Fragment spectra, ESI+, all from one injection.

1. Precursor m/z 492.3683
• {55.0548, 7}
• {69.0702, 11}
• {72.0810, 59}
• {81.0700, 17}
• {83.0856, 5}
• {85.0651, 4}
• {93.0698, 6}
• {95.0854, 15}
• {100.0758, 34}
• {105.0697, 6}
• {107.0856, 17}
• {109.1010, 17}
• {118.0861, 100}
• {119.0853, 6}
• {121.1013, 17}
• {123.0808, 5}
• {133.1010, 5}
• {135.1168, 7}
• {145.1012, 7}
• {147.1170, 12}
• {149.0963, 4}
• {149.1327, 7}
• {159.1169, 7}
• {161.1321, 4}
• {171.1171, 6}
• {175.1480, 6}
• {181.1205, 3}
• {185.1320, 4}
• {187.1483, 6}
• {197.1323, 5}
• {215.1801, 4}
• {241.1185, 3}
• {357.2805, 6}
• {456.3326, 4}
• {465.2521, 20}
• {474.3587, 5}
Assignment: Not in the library, but it fragments like Ile-CDCA (CCC(C)C(NC(=O)CCC(C)C1CCC2C3C(O)CC4CC(O)CCC4(C)C3CCC12C)C(=O)O) offset by -14.0157 = -CH2. So [M+H]+ of C29H49NO5. Treat the relationship as a lead only. Eluted at 4.8 min.
Peak formulas, by exact mass: 215.1801 C16H23+; 197.1323 C15H17+; 187.1483 C14H19+; 185.1320 C14H17+; 175.1480 C13H19+; 171.1171 C13H15+; 161.1321 C12H17+; 159.1169 C12H15+; 149.1327 C11H17+; 149.0963 C10H13O+; 147.1170 C11H15+; 145.1012 C11H13+; 135.1168 C10H15+; 133.1010 C10H13+; 121.1013 C9H13+; 119.0853 C9H11+; 118.0861 C5H12NO2+; 109.1010 C8H13+; 107.0856 C8H11+; 105.0697 C8H9+; 95.0854 C7H11+; 93.0698 C7H9+; 85.0651 C5H9O+; 83.0856 C6H11+; 81.0700 C6H9+; 72.0810 C4H10N+; 69.0702 C5H9+; 55.0548 C4H7+

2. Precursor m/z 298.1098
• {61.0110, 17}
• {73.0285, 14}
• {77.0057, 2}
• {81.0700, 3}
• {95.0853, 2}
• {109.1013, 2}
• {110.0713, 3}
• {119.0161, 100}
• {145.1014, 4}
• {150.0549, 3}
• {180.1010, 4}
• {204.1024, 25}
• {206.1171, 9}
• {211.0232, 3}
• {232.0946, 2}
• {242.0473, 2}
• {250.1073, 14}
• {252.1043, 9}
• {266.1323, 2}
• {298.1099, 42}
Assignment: Level 4: C14H19NO4S | [M+H]+. Eluted at 4.7 min.
Peak formulas, by exact mass: 298.1099 C14H20NO4S+ precursor; 252.1043 C13H18NO2S+ loss of CH2O2; 250.1073 C13H16NO4+ loss of CH4S; 206.1171 C12H16NO2+ loss of C2H4O2S; 204.1024 C12H14NO2+ loss of C2H6O2S; 119.0161 C4H7O2S+; 73.0285 C3H5O2+; 61.0110 C2H5S+

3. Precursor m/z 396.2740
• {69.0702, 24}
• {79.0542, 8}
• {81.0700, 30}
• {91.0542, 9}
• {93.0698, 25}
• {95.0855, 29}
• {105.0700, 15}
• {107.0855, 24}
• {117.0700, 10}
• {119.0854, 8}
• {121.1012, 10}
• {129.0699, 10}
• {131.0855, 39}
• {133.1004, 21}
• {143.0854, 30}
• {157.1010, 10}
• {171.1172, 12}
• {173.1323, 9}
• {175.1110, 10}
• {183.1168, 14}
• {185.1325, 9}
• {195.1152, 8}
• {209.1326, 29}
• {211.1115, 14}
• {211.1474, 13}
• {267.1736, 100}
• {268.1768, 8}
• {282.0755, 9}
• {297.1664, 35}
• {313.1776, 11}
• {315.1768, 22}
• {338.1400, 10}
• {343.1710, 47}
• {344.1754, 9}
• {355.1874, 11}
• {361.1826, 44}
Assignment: Likely formula C22H34O5 ([M+NH4]+, ion C22H38NO5+). (p = 0.91). Eluted at 4.8 min.
Peak formulas, by exact mass: 267.1736 C19H23O+; 211.1474 C16H19+; 211.1115 C15H15O+; 209.1326 C16H17+; 185.1325 C14H17+; 183.1168 C14H15+; 175.1110 C12H15O+; 173.1323 C13H17+; 171.1172 C13H15+; 157.1010 C12H13+; 143.0854 C11H11+; 133.1004 C10H13+; 131.0855 C10H11+; 129.0699 C10H9+; 121.1012 C9H13+; 119.0854 C9H11+; 117.0700 C9H9+; 107.0855 C8H11+; 105.0700 C8H9+; 95.0855 C7H11+; 93.0698 C7H9+; 91.0542 C7H7+; 81.0700 C6H9+; 79.0542 C6H7+; 69.0702 C5H9+

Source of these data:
Organism: Rattus norvegicus
MS platform: maXis
Method: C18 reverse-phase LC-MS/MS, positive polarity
Material: feces
Data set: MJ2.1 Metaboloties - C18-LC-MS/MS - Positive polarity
Tags: MJ2.1 metabolites
Repository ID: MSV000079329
